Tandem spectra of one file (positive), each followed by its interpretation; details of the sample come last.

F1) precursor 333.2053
1) pic 67.0546 intensité 259 <C5H7+>
2) pic 79.0544 intensité 304 <C6H7+>
3) pic 81.0700 intensité 259 <C6H9+>
4) pic 91.0542 intensité 283 <C7H7+>
5) pic 93.0699 intensité 416 <C7H9+>
6) pic 105.0699 intensité 373 <C8H9+>
7) pic 107.0492 intensité 297 <C7H7O+>
8) pic 109.0648 intensité 342 <C7H9O+>
9) pic 125.0596 intensité 252 <C7H9O2+>
10) pic 131.0855 intensité 280 <C10H11+>
11) pic 133.0649 intensité 478 <C9H9O+>
12) pic 203.1431 intensité 999 <C14H19O+>
13) pic 315.1961 intensité 302 <C20H27O3+ (H2O lost)>
14) pic 333.2061 intensité 314 <precursor>
Interpretation: Ion formula C20H29O4+; adduct and structure open. Retention time: 3.3 min.

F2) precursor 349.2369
1) pic 67.0545 intensité 426 <C5H7+>
2) pic 79.0544 intensité 965 <C6H7+>
3) pic 81.0700 intensité 473 <C6H9+>
4) pic 91.0542 intensité 325 <C7H7+>
5) pic 93.0699 intensité 999 <C7H9+>
6) pic 101.0597 intensité 330 <C5H9O2+>
7) pic 107.0491 intensité 377 <C7H7O+>
8) pic 107.0855 intensité 492 <C8H11+>
9) pic 111.0441 intensité 711 <C6H7O2+>
10) pic 129.0546 intensité 596 <C6H9O3+>
11) pic 131.0855 intensité 349 <C10H11+>
12) pic 137.0597 intensité 358 <C8H9O2+>
13) pic 187.1481 intensité 442 <C14H19+>
14) pic 191.1430 intensité 713 <C13H19O+>
Interpretation: Ion formula C21H33O4+; adduct and structure open. Retention time: 3.2 min.

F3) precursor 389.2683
1) pic 95.0854 intensité 173 <C7H11+>
2) pic 145.1011 intensité 123 <C11H13+>
3) pic 199.1479 intensité 125 <C15H19+>
4) pic 209.1324 intensité 154 <C16H17+>
5) pic 227.1430 intensité 164 <C16H19O+>
6) pic 235.1480 intensité 186
7) pic 245.1533 intensité 233 <C16H21O2+>
8) pic 253.1584 intensité 187
9) pic 271.1687 intensité 242 <C18H23O2+>
10) pic 317.2259 intensité 307 <C24H29+ (H8O4 lost)>
11) pic 335.2365 intensité 750 <C24H31O+ (3 H2O lost)>
12) pic 353.2475 intensité 999 <C24H33O2+ (2 H2O lost)>
13) pic 371.2581 intensité 389 <C24H35O3+ (H2O lost)>
14) pic 389.2690 intensité 143 <precursor>
Interpretation: Ion formula C24H37O4+; adduct and structure open. Likely class: Steroids and steroid derivatives. Retention time: 3.2 min.

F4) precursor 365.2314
1) pic 71.0858 intensité 466 <C5H11+>
2) pic 79.0543 intensité 562 <C6H7+>
3) pic 81.0700 intensité 718 <C6H9+>
4) pic 93.0700 intensité 577 <C7H9+>
5) pic 95.0854 intensité 570 <C7H11+>
6) pic 99.0804 intensité 573 <C6H11O+>
7) pic 105.0700 intensité 467 <C8H9+>
8) pic 107.0492 intensité 556 <C7H7O+>
9) pic 109.0647 intensité 725 <C7H9O+>
10) pic 119.0856 intensité 462 <C9H11+>
11) pic 137.0598 intensité 999 <C8H9O2+>
12) pic 139.0754 intensité 558 <C8H11O2+>
13) pic 329.1748 intensité 560
14) pic 365.2310 intensité 479 <precursor>
Interpretation: Ion formula C21H33O5+; adduct and structure open. Retention time: 3.2 min.

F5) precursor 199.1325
1) pic 55.0547 intensité 66 <C4H7+>
2) pic 57.0703 intensité 83 <C4H9+>
3) pic 85.0648 intensité 50 <C5H9O+>
4) pic 93.0698 intensité 67 <C7H9+>
5) pic 95.0855 intensité 108 <C7H11+>
6) pic 107.0855 intensité 153 <C8H11+ (C3H8O3 lost)>
7) pic 111.0440 intensité 999 <C6H7O2+ (C5H12O lost)>
8) pic 125.0597 intensité 215 <C7H9O2+ (C4H10O lost)>
9) pic 135.0804 intensité 122 <C9H11O+ (C2H8O2 lost)>
10) pic 135.1167 intensité 230 <C10H15+ (CH2O2 + H2O lost)>
11) pic 145.1012 intensité 205 <C11H13+ (3 H2O lost)>
12) pic 153.1274 intensité 62 <C10H17O+ (CH2O2 lost)>
13) pic 163.1117 intensité 276 <C11H15O+ (2 H2O lost)>
14) pic 181.1222 intensité 410 <C11H17O2+ (H2O lost)>
Interpretation: Ion formula C11H19O3+; adduct and structure open. Retention time: 3.3 min.

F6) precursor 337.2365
1) pic 69.0702 intensité 431 <C5H9+>
2) pic 79.0544 intensité 376 <C6H7+>
3) pic 81.0700 intensité 567 <C6H9+>
4) pic 91.0542 intensité 386 <C7H7+>
5) pic 93.0699 intensité 544 <C7H9+>
6) pic 105.0698 intensité 414 <C8H9+>
7) pic 107.0855 intensité 378 <C8H11+>
8) pic 117.0698 intensité 423 <C9H9+>
9) pic 119.0856 intensité 471 <C9H11+>
10) pic 131.0855 intensité 449 <C10H11+>
11) pic 133.1012 intensité 410 <C10H13+>
12) pic 283.2050 intensité 432 <C20H27O+ (3 H2O lost)>
13) pic 301.2154 intensité 999 <C20H29O2+ (2 H2O lost)>
14) pic 319.2262 intensité 530 <C20H31O3+ (H2O lost)>
Interpretation: Ion formula C20H33O4+; adduct and structure open. Retention time: 3.3 min.

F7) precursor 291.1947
1) pic 81.0701 intensité 90 <C6H9+>
2) pic 93.0699 intensité 136 <C7H9+>
3) pic 95.0855 intensité 144 <C7H11+>
4) pic 107.0855 intensité 112 <C8H11+>
5) pic 111.0804 intensité 313 <C7H11O+>
6) pic 121.1012 intensité 104 <C9H13+>
7) pic 123.0804 intensité 165 <C8H11O+>
8) pic 145.1012 intensité 140 <C11H13+>
9) pic 151.0753 intensité 999 <C9H11O2+>
10) pic 189.1274 intensité 309 <C13H17O+>
11) pic 197.1178 intensité 150 <C11H17O3+ (C7H10 lost)>
12) pic 207.1380 intensité 650 <C13H19O2+ (C5H8O lost)>
13) pic 233.1534 intensité 237 <C15H21O2+ (C3H6O lost)>
14) pic 291.1961 intensité 344 <precursor>
Interpretation: Ion formula C18H27O3+; adduct and structure open. Retention time: 3.3 min.

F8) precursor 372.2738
1) pic 67.0545 intensité 213 <C5H7+>
2) pic 69.0701 intensité 208 <C5H9+>
3) pic 81.0700 intensité 214 <C6H9+>
4) pic 91.0541 intensité 599 <C7H7+>
5) pic 93.0698 intensité 212 <C7H9+>
6) pic 105.0698 intensité 277 <C8H9+>
7) pic 117.0697 intensité 817 <C9H9+>
8) pic 119.0854 intensité 358 <C9H11+>
9) pic 131.0854 intensité 298 <C10H11+>
10) pic 133.1010 intensité 988 <C10H13+>
11) pic 143.0854 intensité 233 <C11H11+>
12) pic 161.0961 intensité 999 <C11H13O+>
13) pic 179.1065 intensité 273 <C11H15O2+>
14) pic 301.2153 intensité 288 <C20H29O2+ (H9NO3 lost)>
Interpretation: Ion C20H38NO5+, likely [M+NH4]+ of C20H34O5; structure open. Likely class: Fatty Acyls. Retention time: 3.3 min.
Possible structures for C20H34O5 [M+NH4]+ (probability): 13,14-dihydro-15-keto-PGF2alpha (LMFA03010027), CCCCCC(=O)CCC1C(O)CC(O)C1CC=CCCCC(=O)O 0.36 | other 0.64

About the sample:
Source given for the study: environmental samples
Acquired on: Q Exactive
Preparation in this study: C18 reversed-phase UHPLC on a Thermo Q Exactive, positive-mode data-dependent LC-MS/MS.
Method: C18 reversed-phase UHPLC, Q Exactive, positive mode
Data set: EMP 500 Metabolomics
